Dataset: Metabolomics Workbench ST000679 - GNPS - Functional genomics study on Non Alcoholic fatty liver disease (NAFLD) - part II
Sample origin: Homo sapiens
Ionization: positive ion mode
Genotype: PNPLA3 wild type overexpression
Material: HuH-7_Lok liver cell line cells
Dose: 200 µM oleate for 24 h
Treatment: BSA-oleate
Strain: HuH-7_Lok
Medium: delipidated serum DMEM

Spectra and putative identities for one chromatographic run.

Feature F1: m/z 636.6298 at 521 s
250.253 = 68 (C17H32N+)
252.269 = 63 (C17H34N+)
264.269 = 491 (C18H34N+)
282.281 = 101 (C18H36NO+)
354.374 = 21
588.609 = 48 (C40H78NO+ (CH4O2 lost))
600.610 = 180 (C41H78NO+ (2 H2O lost))
616.649 = 11
618.620 = 999 (C41H80NO2+ (H2O lost))
636.632 = 273 (C41H82NO3+ (precursor))
Annotation?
[M+H]+ of Cer 18:1;O2/23:0, C41H81NO3 (rule-based lipid annotation).

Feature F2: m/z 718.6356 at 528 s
339.288 = 127 (C21H39O3+)
341.304 = 58 (C21H41O3+)
367.321 = 68 (C23H43O3+)
391.323 = 56
419.353 = 123 (C27H47O3+)
577.518 = 184 (C37H69O4+ (C8H15NO lost))
603.539 = 175 (C42H69NO+•)
683.600 = 819 (C45H79O4+ (H2O + NH3 lost))
701.610 = 471 (C45H81O5+ (NH3 lost))
718.631 = 999 (C45H84NO5+ (precursor))
What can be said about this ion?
Composition C45H84NO5+; not identified further.

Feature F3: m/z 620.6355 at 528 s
149.129 = 6
266.285 = 140 (C18H36N+)
284.293 = 28
354.374 = 47 (C23H48NO+)
537.281 = 5
602.620 = 213 (C41H80NO+ (H2O lost))
618.663 = 6
620.632 = 999 (C41H82NO2+ (precursor))
What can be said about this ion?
Composition C41H82NO2+; not identified further.

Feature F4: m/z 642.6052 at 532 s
313.274 = 113 (C19H37O3+)
341.305 = 205 (C21H41O3+)
369.337 = 114 (C23H45O3+)
607.568 = 999 (C39H75O4+ (H2O + NH3 lost))
625.576 = 47 (C39H77O5+ (NH3 lost))
642.605 = 200 (C39H80NO5+ (precursor))
What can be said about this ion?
Lipid: DG 36:0 (C39H76O5, [M+NH4]+). Sum composition; the individual chains are not resolved.

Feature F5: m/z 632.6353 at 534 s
252.268 = 66 (C17H34N+)
264.268 = 522 (C18H34N+)
282.279 = 113 (C18H36NO+)
368.390 = 25 (C24H50NO+)
602.625 = 44 (C41H80NO+ (CH2O lost))
614.625 = 165 (C42H80NO+ (H2O lost))
630.621 = 11
632.634 = 999 (C42H82NO2+ (precursor))
Best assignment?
Composition C42H82NO2+; not identified further.

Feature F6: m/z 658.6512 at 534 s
252.268 = 15 (C17H34N+)
264.267 = 185 (C18H34N+)
280.303 = 12
282.280 = 27 (C18H36NO+)
292.298 = 103 (C20H38N+)
310.308 = 15
623.580 = 9
628.631 = 13
640.637 = 65 (C44H82NO+ (H2O lost))
658.651 = 999 (C44H84NO2+ (precursor))
Annotation?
Composition C44H84NO2+; not identified further. Class: Sphingolipids.

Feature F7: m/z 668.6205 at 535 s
313.273 = 37
339.290 = 118 (C21H39O3+)
341.306 = 55 (C21H41O3+)
367.320 = 54 (C23H43O3+)
369.337 = 133 (C23H45O3+)
395.354 = 35
633.583 = 999 (C41H77O4+ (H2O + NH3 lost))
651.594 = 50 (C41H79O5+ (NH3 lost))
668.620 = 222 (C41H82NO5+ (precursor))
Identity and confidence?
Likely formula C41H78O5 ([M+NH4]+, ion C41H82NO5+).

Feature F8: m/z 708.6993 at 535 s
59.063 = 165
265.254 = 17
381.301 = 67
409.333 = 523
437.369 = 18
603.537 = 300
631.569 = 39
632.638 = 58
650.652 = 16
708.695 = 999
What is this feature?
No confident match or formula.

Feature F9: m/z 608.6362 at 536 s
268.300 = 255 (C18H38N+)
286.311 = 38 (C18H40NO+)
340.357 = 89 (C22H46NO+)
590.625 = 318 (C40H80NO+ (H2O lost))
608.636 = 999 (C40H82NO2+ (precursor))
Identity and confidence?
Likely formula C40H81NO2 ([M+H]+, ion C40H82NO2+).
Structure candidates for C40H81NO2 [M+H]+, most likely first: N-[(2S,3R)-3-hydroxyoctadecan-2-yl]docosanamide, CCCCCCCCCCCCCCCCCCCCCC(=O)NC(C)C(O)CCCCCCCCCCCCCCC (0.30); CCCCCCCCCCCCCCCCCCCCCC(=O)NC(CO)CCCCCCCCCCCCCCCC (in silico) (0.05); other (0.65)

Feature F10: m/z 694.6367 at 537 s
339.290 = 114 (C21H39O3+)
341.305 = 40 (C21H41O3+)
367.323 = 34
393.338 = 40 (C25H45O3+)
395.354 = 135 (C25H47O3+)
423.382 = 33
579.536 = 34
659.599 = 999 (C43H79O4+ (H2O + NH3 lost))
677.610 = 58 (C43H81O5+ (NH3 lost))
694.636 = 213 (C43H84NO5+ (precursor))
Which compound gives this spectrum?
Likely formula C43H80O5 ([M+NH4]+, ion C43H84NO5+).

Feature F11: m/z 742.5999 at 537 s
265.253 = 12
339.289 = 8
417.303 = 9
443.316 = 735 (C28H43O4+)
601.520 = 48 (C39H69O4+ (C7H11NO2 lost))
603.534 = 544 (C39H71O4+ (C7H9NO2 lost))
627.544 = 10
725.572 = 15
742.601 = 999 (C46H80NO6+ (precursor))
Which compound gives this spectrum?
Likely formula C46H76O6 ([M+NH4]+, ion C46H80NO6+).
Structure candidates for C46H76O6 [M+NH4]+, most likely first: 1,3-bis[[(Z)-octadec-9-enoyl]oxy]propan-2-yl benzoate, CCCCCCCCC=CCCCCCCCC(=O)OCC(COC(=O)CCCCCCCC=CCCCCCCCC)OC(=O)c1ccccc1 (0.14); CCCCCCCCC=CCCCCCCCC(=O)OCC(COC(=O)c1ccccc1)OC(=O)CCCCCCCC=CCCCCCCCC (in silico) (0.13); CCCCCCCCC=CCCCCCCCC(=O)OCC(COc1ccc(C=O)cc1)OC(=O)CCCCCCCC=CCCCCCCCC (0.05); other (0.68)

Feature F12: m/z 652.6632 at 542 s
254.285 = 11 (C17H36N+)
266.285 = 81 (C18H36N+)
284.296 = 166 (C18H38NO+)
302.307 = 59 (C18H40NO2+)
368.391 = 131 (C24H50NO+)
616.643 = 100
632.626 = 13
634.652 = 999 (C42H84NO2+ (H2O lost))
650.578 = 18
652.662 = 697 (C42H86NO3+ (precursor))
What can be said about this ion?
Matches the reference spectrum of Cer 42:0;O2: C42H85NO3, ion [M+H]+. Sum composition; the individual chains are not resolved.

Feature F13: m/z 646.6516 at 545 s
252.267 = 24
264.269 = 268 (C18H34N+)
266.286 = 11
278.283 = 109 (C19H36N+)
282.278 = 42 (C18H36NO+)
292.300 = 55 (C20H38N+)
296.296 = 13 (C19H38NO+)
616.647 = 23
628.641 = 121 (C43H82NO+ (H2O lost))
646.653 = 999 (C43H84NO2+ (precursor))
What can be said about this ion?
Composition C43H84NO2+; not identified further.

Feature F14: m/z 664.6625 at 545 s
264.269 = 228 (C18H34N+)
278.285 = 76 (C19H36N+)
282.280 = 36
292.301 = 37
496.267 = 42
552.335 = 51
608.398 = 74
628.641 = 104 (C43H82NO+ (2 H2O lost))
646.652 = 999 (C43H84NO2+ (H2O lost))
664.662 = 288 (C43H86NO3+ (precursor))
What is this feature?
Likely formula C43H85NO3 ([M+H]+, ion C43H86NO3+).

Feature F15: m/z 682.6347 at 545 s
313.275 = 94 (C19H37O3+)
339.288 = 77 (C21H39O3+)
383.351 = 93 (C24H47O3+)
409.369 = 125 (C26H49O3+)
437.396 = 34
609.397 = 89
647.598 = 999 (C42H79O4+ (H2O + NH3 lost))
665.462 = 294
665.610 = 73 (C42H81O5+ (NH3 lost))
682.635 = 441 (C42H84NO5+ (precursor))
Which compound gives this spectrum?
Best ion formula, uncertain: C42H84NO5+.

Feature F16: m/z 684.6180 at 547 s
383.310 = 41
411.347 = 183 (C25H47O4+)
439.378 = 349 (C27H51O4+)
467.409 = 530 (C29H55O4+)
495.445 = 190
523.472 = 117 (C33H63O4+ (C8H19NO2 lost))
551.509 = 17
649.609 = 57
667.588 = 13
684.614 = 999 (C41H82NO6+ (precursor))
What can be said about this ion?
Level 3: TG 38:0 | C41H78O6 | [M+NH4]+. Only the total of carbons and double bonds is known.

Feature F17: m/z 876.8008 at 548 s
559.477 = 39
575.512 = 46
576.506 = 25
577.520 = 448 (C37H69O4+)
589.514 = 22
603.532 = 205 (C39H71O4+)
605.523 = 34
823.707 = 18
841.732 = 120
876.793 = 999 (C55H106NO6+ (precursor))
What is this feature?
Level 3: TG 52:2 | C55H102O6 | [M+NH4]+. Sum composition; the individual chains are not resolved.

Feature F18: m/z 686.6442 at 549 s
149.023 = 62
279.159 = 79
363.325 = 23
369.353 = 224 (C27H45+)
387.361 = 359 (C25H48NaO+)
391.285 = 220
651.607 = 811
668.636 = 75
669.621 = 164
686.645 = 999 (C43H85NNaO3+ (precursor))
Identity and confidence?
Composition C43H85NNaO3+; not identified further. This ion alone may not settle the call.

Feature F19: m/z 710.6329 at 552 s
411.346 = 105 (C25H47O4+)
437.362 = 124 (C27H49O4+)
439.381 = 77 (C27H51O4+)
465.391 = 165
467.410 = 141 (C29H55O4+)
493.421 = 163
495.441 = 201 (C31H59O4+)
521.457 = 56 (C33H61O4+ (C10H23NO2 lost))
577.518 = 63 (C37H69O4+ (C6H15NO2 lost))
710.631 = 999 (C43H84NO6+ (precursor))
What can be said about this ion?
Level 3: TG 40:1 | C43H80O6 | [M+NH4]+.

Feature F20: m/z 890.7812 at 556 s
573.488 = 391 (C37H65O4+)
575.503 = 137 (C37H67O4+)
577.516 = 38 (C37H69O4+)
591.500 = 541 (C37H67O5+)
601.520 = 119 (C39H69O4+)
603.535 = 489 (C39H71O4+)
837.735 = 95 (C55H97O5+ (2 H2O + NH3 lost))
855.746 = 824 (C55H99O6+ (H2O + NH3 lost))
873.754 = 57 (C55H101O7+ (NH3 lost))
890.782 = 999 (C55H104NO7+ (precursor))
Best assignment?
Best ion formula, uncertain: C55H104NO7+.

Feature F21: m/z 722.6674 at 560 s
311.258 = 13
339.291 = 121 (C21H39O3+)
349.349 = 11
423.384 = 150 (C27H51O3+)
451.416 = 19
687.630 = 999 (C45H83O4+ (H2O + NH3 lost))
705.640 = 51 (C45H85O5+ (NH3 lost))
722.668 = 216 (C45H88NO5+ (precursor))
Identity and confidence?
Likely formula C45H84O5 ([M+NH4]+, ion C45H88NO5+). Class: Glycerolipids.

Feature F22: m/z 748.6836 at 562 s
184.069 = 17
339.292 = 84
365.304 = 31
421.361 = 17
423.389 = 38
431.381 = 12
449.400 = 96 (C29H53O3+)
713.644 = 999 (C47H85O4+ (H2O + NH3 lost))
731.654 = 97 (C47H87O5+ (NH3 lost))
748.683 = 422 (C47H90NO5+ (precursor))
What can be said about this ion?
Likely formula C47H86O5 ([M+NH4]+, ion C47H90NO5+).

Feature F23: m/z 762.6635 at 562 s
184.072 = 49
463.380 = 54 (C29H51O4+)
465.393 = 52 (C29H53O4+)
491.410 = 135 (C31H55O4+)
493.428 = 144 (C31H57O4+)
519.441 = 170 (C33H59O4+)
521.462 = 68
545.457 = 65 (C35H61O4+)
547.470 = 147 (C35H63O4+)
762.659 = 999 (C47H88NO6+ (precursor))
What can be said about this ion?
[M+NH4]+ of TG 44:3, C47H84O6 (rule-based lipid annotation).

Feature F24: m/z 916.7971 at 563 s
575.504 = 35 (C37H67O4+)
599.505 = 83 (C39H67O4+)
601.524 = 23
603.536 = 360 (C39H71O4+)
617.515 = 410 (C39H69O5+)
627.535 = 15
863.763 = 19
881.763 = 395 (C57H101O6+ (H2O + NH3 lost))
899.778 = 49
916.792 = 999 (C57H106NO7+ (precursor))
What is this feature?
Composition C57H106NO7+; not identified further. Class: Glycerolipids.

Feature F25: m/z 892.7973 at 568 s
339.290 = 50 (C21H39O3+)
575.504 = 999 (C37H67O4+)
577.521 = 204 (C37H69O4+)
593.512 = 99 (C37H69O5+)
601.520 = 166
603.536 = 949 (C39H71O4+)
839.751 = 50 (C55H99O5+ (2 H2O + NH3 lost))
857.762 = 687 (C55H101O6+ (H2O + NH3 lost))
875.771 = 167 (C55H103O7+ (NH3 lost))
892.797 = 594 (C55H106NO7+ (precursor))
Best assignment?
Likely formula C55H102O7 ([M+NH4]+, ion C55H106NO7+).

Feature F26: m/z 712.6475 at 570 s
183.174 = 11
411.349 = 29 (C25H47O4+)
439.377 = 347 (C27H51O4+)
467.409 = 407 (C29H55O4+)
495.440 = 516 (C31H59O4+)
523.471 = 193 (C33H63O4+ (C10H23NO2 lost))
551.500 = 58
677.641 = 14
710.364 = 9
712.646 = 999 (C43H86NO6+ (precursor))
Best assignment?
Level 3: TG 40:0 | C43H82O6 | [M+NH4]+. Only the total of carbons and double bonds is known.

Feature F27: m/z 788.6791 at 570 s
184.072 = 58 (C9H12O4+•)
489.394 = 47 (C31H53O4+)
517.427 = 63 (C33H57O4+)
519.439 = 109 (C33H59O4+)
521.457 = 145 (C33H61O4+)
545.463 = 46
547.474 = 69 (C35H63O4+)
575.507 = 44
770.738 = 131
788.674 = 999 (C49H90NO6+ (precursor))
Identity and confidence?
The ion is best explained as C49H90NO6+.

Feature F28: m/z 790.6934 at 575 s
491.411 = 336 (C31H55O4+)
493.427 = 154 (C31H57O4+)
519.443 = 999 (C33H59O4+)
545.455 = 60 (C35H61O4+)
547.474 = 810 (C35H63O4+)
549.490 = 101 (C35H65O4+)
573.490 = 111 (C37H65O4+)
575.505 = 203 (C37H67O4+)
773.667 = 105 (C49H89O6+ (NH3 lost))
790.693 = 989 (C49H92NO6+ (precursor))
Annotation?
[M+NH4]+ of TG 46:3, C49H88O6 (rule-based lipid annotation).

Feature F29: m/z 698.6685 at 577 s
285.241 = 24
313.273 = 220 (C19H37O3+)
341.310 = 15
369.371 = 10
397.371 = 12
425.397 = 290 (C27H53O3+)
453.434 = 54
663.630 = 999 (C43H83O4+ (H2O + NH3 lost))
681.630 = 36
698.668 = 320 (C43H88NO5+ (precursor))
What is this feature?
DG 16:0_24:0, C43H84O5, [M+NH4]+; diacylglycerol by its class-specific fragments.

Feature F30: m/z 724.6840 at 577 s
313.275 = 84 (C19H37O3+)
339.289 = 204 (C21H39O3+)
341.304 = 12
423.388 = 14
425.400 = 259 (C27H53O3+)
451.412 = 124
664.457 = 21
689.645 = 999 (C45H85O4+ (H2O + NH3 lost))
707.656 = 58 (C45H87O5+ (NH3 lost))
724.683 = 454 (C45H90NO5+ (precursor))
Which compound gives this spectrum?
diacylglycerol; DG 42:1; C45H86O5; [M+NH4]+.

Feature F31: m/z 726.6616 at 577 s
426.403 = 29
453.396 = 208 (C28H53O4+)
467.411 = 124 (C29H55O4+)
481.426 = 352 (C30H57O4+)
495.443 = 147 (C31H59O4+)
509.457 = 260 (C32H61O4+)
523.475 = 97 (C33H63O4+)
537.485 = 33 (C34H65O4+ (C10H23NO2 lost))
691.653 = 194
726.666 = 999 (C44H88NO6+ (precursor))
What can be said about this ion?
Lipid: TG 41:0 (C44H84O6, [M+NH4]+). Only the total of carbons and double bonds is known.

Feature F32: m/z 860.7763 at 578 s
59.062 = 71
339.289 = 79 (C21H39O3+)
547.475 = 79 (C35H63O4+)
549.488 = 391 (C35H65O4+)
561.450 = 103 (C35H61O5+)
575.505 = 999 (C37H67O4+)
577.518 = 495 (C37H69O4+)
603.535 = 121 (C39H71O4+)
784.758 = 72 (C52H98NO3+ (C2H4O3 lost))
843.706 = 184
Best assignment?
Level 3: TG 51:3 | C54H98O6 | [M+NH4]+. Sum composition; the individual chains are not resolved.

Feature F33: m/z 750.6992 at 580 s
88.113 = 33
339.289 = 125 (C21H39O3+)
451.414 = 187 (C29H55O3+)
715.663 = 999 (C47H87O4+ (H2O + NH3 lost))
733.672 = 46 (C47H89O5+ (NH3 lost))
750.697 = 274 (C47H92NO5+ (precursor))
Best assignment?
Likely formula C47H88O5 ([M+NH4]+, ion C47H92NO5+).

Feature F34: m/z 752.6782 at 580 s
453.395 = 207 (C28H53O4+)
479.410 = 140 (C30H55O4+)
481.426 = 238 (C30H57O4+)
493.427 = 136 (C31H57O4+)
507.442 = 247 (C32H59O4+)
509.455 = 108 (C32H61O4+)
521.457 = 174 (C33H61O4+)
535.473 = 236 (C34H63O4+)
549.487 = 120 (C35H65O4+)
752.678 = 999 (C46H90NO6+ (precursor))
Which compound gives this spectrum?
Composition C46H90NO6+; not identified further.

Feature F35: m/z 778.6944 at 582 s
479.410 = 305 (C30H55O4+)
493.427 = 118 (C31H57O4+)
507.442 = 372 (C32H59O4+)
521.458 = 136 (C33H61O4+)
522.525 = 166 (C34H68NO2+)
533.458 = 134 (C34H61O4+)
535.473 = 191 (C34H63O4+)
547.472 = 129 (C35H63O4+)
561.488 = 131 (C36H65O4+)
778.696 = 999 (C48H92NO6+ (precursor))
What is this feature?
Composition C48H92NO6+; not identified further.

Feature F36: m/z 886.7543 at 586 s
339.291 = 52 (C21H39O3+)
549.488 = 23 (C35H65O4+)
575.500 = 263 (C37H67O4+)
577.518 = 413 (C37H69O4+)
587.470 = 50 (C37H63O5+)
601.519 = 28 (C39H69O4+)
603.534 = 247 (C39H71O4+)
851.714 = 78 (C55H95O6+ (H2O + NH3 lost))
869.727 = 181 (C55H97O7+ (NH3 lost))
886.754 = 999 (C55H100NO7+ (precursor))
What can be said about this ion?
Best ion formula, uncertain: C55H100NO7+.

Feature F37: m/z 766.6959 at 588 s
211.206 = 62 (C14H27O+)
467.409 = 815 (C29H55O4+)
493.425 = 645 (C31H57O4+)
495.440 = 804 (C31H59O4+)
521.456 = 999 (C33H61O4+)
523.473 = 428 (C33H63O4+)
549.487 = 908 (C35H65O4+)
577.520 = 321 (C37H69O4+ (C10H23NO2 lost))
749.668 = 108 (C47H89O6+ (NH3 lost))
766.692 = 488 (C47H92NO6+ (precursor))
What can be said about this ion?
triacylglycerol; TG 44:1; C47H88O6; [M+NH4]+.

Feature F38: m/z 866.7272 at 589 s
451.375 = 82
467.373 = 114 (C28H51O5+)
521.454 = 321 (C33H61O4+)
551.505 = 999 (C35H67O4+)
565.480 = 87 (C35H65O5+)
575.502 = 474 (C37H67O4+)
577.520 = 125 (C37H69O4+)
579.538 = 62
593.514 = 881 (C37H69O5+)
849.755 = 395
Identity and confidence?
triacylglycerol; TG 52:7; C55H92O6; [M+NH4]+. Only the total of carbons and double bonds is known.
